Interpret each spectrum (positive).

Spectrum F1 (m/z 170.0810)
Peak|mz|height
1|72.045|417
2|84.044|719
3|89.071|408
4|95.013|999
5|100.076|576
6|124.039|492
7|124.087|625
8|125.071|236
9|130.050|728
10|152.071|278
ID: The ion is C8H12NO3+. (p = 1.00). Retention 8.6 min.
Peak assignments: 72.045 C3H6NO+ | 84.044 C4H6NO+ | 95.013 C5H3O2+ | 100.076 C5H10NO+ | 124.039 C6H6NO2+ | 130.050 C5H8NO3+ | 152.071 C8H10NO2+

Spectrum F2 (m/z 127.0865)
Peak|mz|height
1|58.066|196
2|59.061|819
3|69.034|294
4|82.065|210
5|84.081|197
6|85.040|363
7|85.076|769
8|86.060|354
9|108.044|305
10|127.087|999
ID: The ion is C6H11N2O+. (p = 0.99). Retention 9.1 min.
Peak assignments: 58.066 C3H8N+ | 59.061 C2H7N2+ | 69.034 C4H5O+ | 82.065 C5H8N+ | 84.081 C5H10N+ | 85.040 C3H5N2O+ | 85.076 C4H9N2+ | 86.060 C4H8NO+ | 127.087 C6H11N2O+ (precursor)

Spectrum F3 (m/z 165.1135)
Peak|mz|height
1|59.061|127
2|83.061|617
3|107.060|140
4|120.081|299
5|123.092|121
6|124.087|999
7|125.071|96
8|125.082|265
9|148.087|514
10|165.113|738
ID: The ion is C8H13N4+. (p = 1.00). Retention 8.8 min.
Peak assignments: 59.061 C2H7N2+ | 83.061 C4H7N2+ | 107.060 C6H7N2+ | 123.092 C7H11N2+ | 124.087 C6H10N3+ | 125.082 C5H9N4+ | 148.087 C8H10N3+ | 165.113 C8H13N4+ (precursor)

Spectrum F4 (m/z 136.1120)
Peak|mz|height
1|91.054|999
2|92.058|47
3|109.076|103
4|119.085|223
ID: The ion is C9H14N+. Likely class: Benzene and substituted derivatives. (p = 1.00). Retention 8.7 min.
Peak assignments: 91.054 C7H7+ | 119.085 C9H11+

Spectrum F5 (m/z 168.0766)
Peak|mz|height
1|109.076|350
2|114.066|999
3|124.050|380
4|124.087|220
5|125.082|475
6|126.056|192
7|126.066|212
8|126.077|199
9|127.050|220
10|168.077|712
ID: The ion is C7H10N3O2+. (p = 0.99). Retention 8.8 min.
Peak assignments: 109.076 C6H9N2+ | 114.066 C4H8N3O+ | 124.050 C5H6N3O+ | 124.087 C6H10N3+ | 126.066 C5H8N3O+ | 127.050 C5H7N2O2+ | 168.077 C7H10N3O2+ (precursor)

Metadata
Sample origin: Homo sapiens
Instrument: Q Exactive
This injection: clinical group: no diabetes, overweight; material: urine; method: C18 RP-UHPLC, positive mode, Q Exactive
Title: IIN - Seed Urine Data
Repository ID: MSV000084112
